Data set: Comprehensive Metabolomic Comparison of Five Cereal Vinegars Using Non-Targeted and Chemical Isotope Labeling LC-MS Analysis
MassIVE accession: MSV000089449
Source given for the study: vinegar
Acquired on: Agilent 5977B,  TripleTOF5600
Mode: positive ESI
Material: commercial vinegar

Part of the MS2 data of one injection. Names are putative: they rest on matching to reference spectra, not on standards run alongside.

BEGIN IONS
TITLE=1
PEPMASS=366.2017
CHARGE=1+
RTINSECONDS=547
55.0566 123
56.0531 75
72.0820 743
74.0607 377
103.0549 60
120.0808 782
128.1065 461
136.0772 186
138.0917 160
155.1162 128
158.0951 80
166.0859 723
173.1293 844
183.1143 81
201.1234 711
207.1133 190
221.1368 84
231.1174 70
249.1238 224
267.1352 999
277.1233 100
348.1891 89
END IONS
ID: Assigned ions: 201.1234 C9H17N2O3+, 173.1293 C8H17N2O2+, 166.0859 C9H12NO2+, 128.1065 C7H14NO+, 120.0808 C8H10N+, 72.0820 C4H10N+. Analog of Glu-Val-Phe (CC(C)C(NC(=O)C(N)CCC(=O)O)C(=O)NC(Cc1ccccc1)C(=O)O); mass difference -27.9949, -CO. So [M+H]+ of C18H27N3O5. Treat the relationship as a lead only.

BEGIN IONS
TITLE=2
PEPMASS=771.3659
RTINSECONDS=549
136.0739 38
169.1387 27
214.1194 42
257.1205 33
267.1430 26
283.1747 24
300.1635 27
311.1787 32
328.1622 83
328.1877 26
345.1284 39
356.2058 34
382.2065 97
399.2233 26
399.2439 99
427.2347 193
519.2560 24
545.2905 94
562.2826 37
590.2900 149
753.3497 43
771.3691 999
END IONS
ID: Not annotated.

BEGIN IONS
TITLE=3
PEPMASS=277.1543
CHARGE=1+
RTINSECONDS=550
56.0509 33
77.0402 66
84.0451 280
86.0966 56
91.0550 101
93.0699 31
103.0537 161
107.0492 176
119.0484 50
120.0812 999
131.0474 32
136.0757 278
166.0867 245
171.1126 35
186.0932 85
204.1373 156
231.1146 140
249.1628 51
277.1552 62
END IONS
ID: Fragments: 166.0867 C9H12NO2+, 136.0757 C8H10NO+, 120.0812 C8H10N+, 84.0451 C4H6NO+. Composition C15H21N2O3+; not identified further. Class: Carboxylic acids and derivatives. (p = 1.00).
Candidates, with the chance of each: 0.21 Cyclo(Tyr-Leu), CC(C)CC1NC(=O)C(Cc2ccc(O)cc2)NC1=O as [M+H]+; 0.21 CCC(C)C1NC(=O)C(Cc2ccc(O)cc2)NC1=O as [M+H]+; 0.03 H-Leu-Tyr-OH, CC(C)CC(N)C(=O)NC(Cc1ccc(O)cc1)C(=O)O as [M+H-H2O]+; 0.55 other

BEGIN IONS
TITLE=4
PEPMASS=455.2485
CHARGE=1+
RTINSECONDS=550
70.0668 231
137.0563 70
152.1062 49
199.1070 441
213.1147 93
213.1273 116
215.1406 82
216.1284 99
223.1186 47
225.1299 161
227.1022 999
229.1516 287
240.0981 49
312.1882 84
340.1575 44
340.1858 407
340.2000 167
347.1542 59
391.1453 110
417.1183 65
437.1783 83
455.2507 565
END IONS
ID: Fragments: 227.1022 C10H15N2O4+, 199.1070 C9H15N2O3+. Likely formula C21H34N4O7 ([M+H]+, ion C21H35N4O7+). Class: Polypeptides. (p = 0.93).
Candidates for C21H34N4O7 [M+H]+, with the chance of each: 0.07 CCC(C)C(NC(=O)C(CCC(=O)O)NC(=O)C1CCCN1)C(=O)N1CCCC1C(=O)O (in silico); 0.04 CC(C)CC(NC(=O)C(CCC(=O)O)NC(=O)C1CCCN1)C(=O)N1CCCC1C(=O)O (in silico); 0.89 other

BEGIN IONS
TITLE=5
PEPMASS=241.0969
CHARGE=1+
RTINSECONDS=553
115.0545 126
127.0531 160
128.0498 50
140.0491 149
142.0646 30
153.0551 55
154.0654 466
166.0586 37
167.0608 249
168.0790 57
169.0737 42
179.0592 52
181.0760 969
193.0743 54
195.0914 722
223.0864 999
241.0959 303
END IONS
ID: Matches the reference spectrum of 3-(9H-pyrido(3,4-b)indol-1-yl)propanoic acid. Formula C14H12N2O2, ion [M+H]+, structure O=C(O)CCc1nccc2c1[nH]c1ccccc12.

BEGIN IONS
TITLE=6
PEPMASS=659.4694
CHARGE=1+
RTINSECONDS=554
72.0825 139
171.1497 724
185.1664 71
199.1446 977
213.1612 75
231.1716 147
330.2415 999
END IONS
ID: Fragments: 231.1716 C11H23N2O3+, 213.1612 C11H21N2O2+, 199.1446 C10H19N2O2+, 185.1664 C10H21N2O+, 171.1497 C9H19N2O+. Composition C32H63N6O8+; not identified further. (p = 1.00)

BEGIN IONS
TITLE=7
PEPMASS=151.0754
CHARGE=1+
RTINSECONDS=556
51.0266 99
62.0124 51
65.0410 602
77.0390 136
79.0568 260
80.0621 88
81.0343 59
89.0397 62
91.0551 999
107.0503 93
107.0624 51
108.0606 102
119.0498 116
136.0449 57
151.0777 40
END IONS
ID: Assigned ions: 91.0551 C7H7+, 77.0390 C6H5+. Composition C9H11O2+; not identified further. (p = 0.94)

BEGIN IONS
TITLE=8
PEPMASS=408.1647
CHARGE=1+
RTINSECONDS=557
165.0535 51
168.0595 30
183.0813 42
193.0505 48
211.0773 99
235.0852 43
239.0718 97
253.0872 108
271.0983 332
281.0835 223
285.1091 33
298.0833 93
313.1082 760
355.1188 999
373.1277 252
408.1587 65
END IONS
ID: Fragments: 355.1188 C20H19O6+, 313.1082 C18H17O5+, 271.0983 C16H15O4+. Likely formula C20H22O8 ([M+NH4]+, ion C20H26NO8+). (p = 0.96).
Candidates for C20H22O8 [M+NH4]+, with the chance of each: 0.10 COc1cc(CCC(=O)O)cc(-c2cc(CCC(=O)O)cc(OC)c2O)c1O; 0.90 other

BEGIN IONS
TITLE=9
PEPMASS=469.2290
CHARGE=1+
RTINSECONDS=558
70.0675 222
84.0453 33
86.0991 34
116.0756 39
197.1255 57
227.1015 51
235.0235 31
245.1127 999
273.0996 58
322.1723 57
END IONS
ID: Peaks explained: 245.1127 C10H17N2O5+, 197.1255 C5H17N4O4+. Likely formula C21H32N4O8 ([M+H]+, ion C21H33N4O8+). Class: Polypeptides. (p = 0.96).
Candidates for C21H32N4O8 [M+H]+, with the chance of each: 0.14 CCC(C)C(NC(=O)C1CCC(=O)N1)C(=O)N1CCCC1C(=O)NC(CCC(=O)O)C(=O)O (in silico); 0.86 other

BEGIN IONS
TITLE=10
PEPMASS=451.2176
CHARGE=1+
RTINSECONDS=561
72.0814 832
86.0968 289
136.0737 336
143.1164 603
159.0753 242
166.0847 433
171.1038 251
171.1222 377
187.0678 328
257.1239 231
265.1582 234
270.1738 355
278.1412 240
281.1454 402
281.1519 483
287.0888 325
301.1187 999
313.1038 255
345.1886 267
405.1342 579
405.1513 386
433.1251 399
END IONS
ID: Composition C21H31N4O7+; not identified further. This ion alone may not settle the call. (p = 0.93)

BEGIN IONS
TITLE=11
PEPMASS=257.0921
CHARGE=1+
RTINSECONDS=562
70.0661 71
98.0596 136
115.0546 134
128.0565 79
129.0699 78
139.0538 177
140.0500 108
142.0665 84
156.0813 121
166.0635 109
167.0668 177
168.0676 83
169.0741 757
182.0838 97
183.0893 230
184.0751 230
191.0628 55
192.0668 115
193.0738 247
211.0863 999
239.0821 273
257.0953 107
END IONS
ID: Peaks explained: 239.0821 C14H11N2O2+, 211.0863 C13H11N2O+. Likely formula C14H12N2O3 ([M+H]+, ion C14H13N2O3+). (p = 0.99)

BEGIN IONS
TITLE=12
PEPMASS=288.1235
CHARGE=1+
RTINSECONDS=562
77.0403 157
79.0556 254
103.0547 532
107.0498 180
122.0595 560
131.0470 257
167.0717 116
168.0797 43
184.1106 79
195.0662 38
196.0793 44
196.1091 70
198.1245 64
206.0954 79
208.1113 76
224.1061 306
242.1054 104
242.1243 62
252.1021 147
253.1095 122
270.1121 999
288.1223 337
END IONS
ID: Fragments: 270.1121 C16H16NO3+, 122.0595 C7H8NO+, 103.0547 C8H7+. Likely formula C16H17NO4 ([M+H]+, ion C16H18NO4+). (p = 0.95)

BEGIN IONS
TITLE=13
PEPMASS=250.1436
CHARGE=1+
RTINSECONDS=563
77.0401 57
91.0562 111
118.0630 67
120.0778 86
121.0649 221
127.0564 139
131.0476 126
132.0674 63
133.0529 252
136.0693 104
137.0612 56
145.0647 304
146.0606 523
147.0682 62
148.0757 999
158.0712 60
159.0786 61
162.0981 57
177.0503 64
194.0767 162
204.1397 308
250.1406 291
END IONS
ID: Main product ions: 148.0757 C9H10NO+, 146.0606 C9H8NO+. Composition C14H20NO3+; not identified further. (p = 1.00)

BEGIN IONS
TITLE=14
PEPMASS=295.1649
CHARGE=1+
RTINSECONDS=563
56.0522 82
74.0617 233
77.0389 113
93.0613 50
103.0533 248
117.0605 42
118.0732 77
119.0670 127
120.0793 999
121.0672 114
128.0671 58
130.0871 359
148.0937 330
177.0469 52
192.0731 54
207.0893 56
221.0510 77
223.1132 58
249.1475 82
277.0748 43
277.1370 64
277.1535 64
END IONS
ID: Fragments: 277.1535 C15H21N2O3+, 130.0871 C6H12NO2+, 103.0533 C8H7+, 77.0389 C6H5+. Likely formula C15H22N2O4 ([M+H]+, ion C15H23N2O4+). (p = 0.98).
Candidates for C15H22N2O4 [M+H]+, with the chance of each: 0.10 CC(C)C(NC(=O)C(O)C(N)Cc1ccccc1)C(=O)O; 0.04 CCCC(NC(=O)C(O)C(N)Cc1ccccc1)C(=O)O; 0.86 other

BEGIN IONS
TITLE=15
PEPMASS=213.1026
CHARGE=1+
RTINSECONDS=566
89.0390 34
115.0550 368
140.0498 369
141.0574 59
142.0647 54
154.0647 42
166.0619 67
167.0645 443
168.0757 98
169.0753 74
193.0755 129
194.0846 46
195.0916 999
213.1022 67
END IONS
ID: Assigned ions: 195.0916 C13H11N2+, 169.0753 C11H9N2+, 140.0498 C10H6N+, 115.0550 C9H7+. Likely formula C13H12N2O ([M+H]+, ion C13H13N2O+). Class: Harmala alkaloids. (p = 1.00).
Candidates for C13H12N2O [M+H]+, with the chance of each: 0.49 Cordysinin C, CC(O)c1nccc2c1[nH]c1ccccc12; 0.07 2-(9H-beta-Carbolin-1-yl)ethanol, OCCc1nccc2c1[nH]c1ccccc12; 0.06 2-(1H-perimidin-2-yl)ethanol, OCCC1=Nc2cccc3cccc(c23)N1; 0.05 1-(1H-perimidin-2-yl)ethanol, CC(O)C1=Nc2cccc3cccc(c23)N1; 0.33 other

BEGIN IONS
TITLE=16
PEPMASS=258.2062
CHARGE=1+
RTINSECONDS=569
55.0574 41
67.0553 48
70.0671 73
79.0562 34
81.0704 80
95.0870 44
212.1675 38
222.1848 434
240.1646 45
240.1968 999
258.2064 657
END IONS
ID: Fragment formulas: 240.1968 C14H26NO2+, 222.1848 C14H24NO+, 81.0704 C6H9+, 67.0553 C5H7+. Likely formula C14H27NO3 ([M+H]+, ion C14H28NO3+). (p = 0.96).
Candidates for C14H27NO3 [M+H]+, with the chance of each: 0.46 CC1NC(CCCCCCCC(=O)O)CCC1O; 0.54 other

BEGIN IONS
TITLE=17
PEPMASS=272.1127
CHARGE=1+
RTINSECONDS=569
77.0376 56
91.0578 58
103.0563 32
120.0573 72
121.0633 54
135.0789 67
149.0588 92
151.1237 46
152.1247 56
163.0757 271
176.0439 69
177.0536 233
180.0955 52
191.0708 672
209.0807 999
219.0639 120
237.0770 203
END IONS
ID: Main product ions: 209.0807 C11H13O4+, 191.0708 C11H11O3+, 163.0757 C10H11O2+. Likely formula C12H14O6 ([M+NH4]+, ion C12H18NO6+). (p = 0.94)

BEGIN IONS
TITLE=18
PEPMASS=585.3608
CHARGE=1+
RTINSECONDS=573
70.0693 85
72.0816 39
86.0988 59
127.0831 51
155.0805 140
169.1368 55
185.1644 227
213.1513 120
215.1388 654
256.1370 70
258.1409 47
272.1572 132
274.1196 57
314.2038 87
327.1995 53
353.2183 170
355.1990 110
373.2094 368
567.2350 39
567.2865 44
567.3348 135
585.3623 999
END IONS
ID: Assigned ions: 373.2094 C16H29N4O6+, 272.1572 C7H22N5O6+, 215.1388 C10H19N2O3+, 185.1644 C10H21N2O+. Likely formula C27H48N6O8 ([M+H]+, ion C27H49N6O8+). Class: Polypeptides. (p = 0.93)

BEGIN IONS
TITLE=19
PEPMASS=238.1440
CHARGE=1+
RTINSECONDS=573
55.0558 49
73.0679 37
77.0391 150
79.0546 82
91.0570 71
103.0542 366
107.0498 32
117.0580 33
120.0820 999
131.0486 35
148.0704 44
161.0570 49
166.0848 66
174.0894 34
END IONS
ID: Fragment formulas: 120.0820 C8H10N+, 103.0542 C8H7+. Composition C13H20NO3+; not identified further. Class: Carboxylic acids and derivatives. (p = 1.00)

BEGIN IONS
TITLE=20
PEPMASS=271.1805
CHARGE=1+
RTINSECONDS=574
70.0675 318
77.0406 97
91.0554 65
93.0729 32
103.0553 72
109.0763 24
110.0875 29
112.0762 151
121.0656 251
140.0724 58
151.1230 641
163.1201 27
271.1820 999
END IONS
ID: Main product ions: 151.1230 C9H15N2+, 121.0656 C8H9O+, 112.0762 C6H10NO+, 103.0553 C8H7+, 91.0554 C7H7+. Composition C17H23N2O+; not identified further. (p = 0.99)

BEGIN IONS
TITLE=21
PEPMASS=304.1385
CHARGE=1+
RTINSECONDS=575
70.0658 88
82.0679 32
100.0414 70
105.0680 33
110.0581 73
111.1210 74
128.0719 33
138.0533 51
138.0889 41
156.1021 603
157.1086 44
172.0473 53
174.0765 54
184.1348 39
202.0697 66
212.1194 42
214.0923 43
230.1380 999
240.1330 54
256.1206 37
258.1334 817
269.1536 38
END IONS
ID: Fragment formulas: 258.1334 C12H20NO5+, 230.1380 C11H20NO4+, 156.1021 C8H14NO2+, 70.0658 C4H8N+. Composition C13H22NO7+; not identified further. (p = 0.95)

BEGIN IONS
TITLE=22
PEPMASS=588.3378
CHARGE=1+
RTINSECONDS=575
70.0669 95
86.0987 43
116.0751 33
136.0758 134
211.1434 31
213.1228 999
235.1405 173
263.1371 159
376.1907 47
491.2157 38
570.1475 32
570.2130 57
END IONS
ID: Peaks explained: 235.1405 C8H19N4O4+, 213.1228 C10H17N2O3+, 136.0758 C8H10NO+. Likely formula C30H45N5O7 ([M+H]+, ion C30H46N5O7+). Class: Polypeptides. (p = 0.98).
Candidates for C30H45N5O7 [M+H]+, with the chance of each: 0.14 CCC(C)C(NC(=O)C(NC(=O)C(N)Cc1ccc(O)cc1)C(C)C)C(=O)N1CCCC1C(=O)N1CCCC1C(=O)O (in silico); 0.07 CC(C)CC(NC(=O)C(NC(=O)C(N)Cc1ccc(O)cc1)C(C)C)C(=O)N1CCCC1C(=O)N1CCCC1C(=O)O (in silico); 0.79 other

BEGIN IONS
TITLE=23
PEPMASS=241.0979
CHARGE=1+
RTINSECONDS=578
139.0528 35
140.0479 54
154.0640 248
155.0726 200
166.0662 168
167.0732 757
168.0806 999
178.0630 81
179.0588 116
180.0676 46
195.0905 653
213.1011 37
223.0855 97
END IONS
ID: Assigned ions: 223.0855 C14H11N2O+, 168.0806 C12H10N+, 166.0662 C12H8N+. Likely formula C14H12N2O2 ([M+H]+, ion C14H13N2O2+). (p = 0.98).
Candidates for C14H12N2O2 [M+H]+, with the chance of each: 0.35 1-Ethyl-beta-carboline-3-carboxylic acid, CCc1nc(C(=O)O)cc2c1[nH]c1ccccc12; 0.65 other

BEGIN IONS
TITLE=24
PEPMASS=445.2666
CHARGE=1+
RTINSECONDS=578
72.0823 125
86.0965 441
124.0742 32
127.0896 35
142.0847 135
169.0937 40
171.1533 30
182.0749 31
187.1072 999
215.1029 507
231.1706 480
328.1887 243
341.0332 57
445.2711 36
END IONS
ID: Likely formula C20H36N4O7 ([M+H]+, ion C20H37N4O7+). Class: Polypeptides. (p = 0.98)

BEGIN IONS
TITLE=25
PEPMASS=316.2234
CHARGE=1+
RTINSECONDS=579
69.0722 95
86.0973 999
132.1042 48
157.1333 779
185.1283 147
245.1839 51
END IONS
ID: Assigned ions: 185.1283 C9H17N2O2+, 157.1333 C8H17N2O+, 86.0973 C5H12N+. Likely formula C15H29N3O4 ([M+H]+, ion C15H30N3O4+). (p = 0.99).
Candidates for C15H29N3O4 [M+H]+, with the chance of each: 0.08 Ala-Ile-Ile, CCC(C)C(NC(=O)C(NC(=O)C(C)N)C(C)CC)C(=O)O; 0.06 Ala-Ile-Leu, CCC(C)C(NC(=O)C(C)N)C(=O)NC(CC(C)C)C(=O)O; 0.05 Ala-Leu-Ile, CCC(C)C(NC(=O)C(CC(C)C)NC(=O)C(C)N)C(=O)O; 0.03 Ala-Leu-Leu, CC(C)CC(NC(=O)C(CC(C)C)NC(=O)C(C)N)C(=O)O; 0.78 other
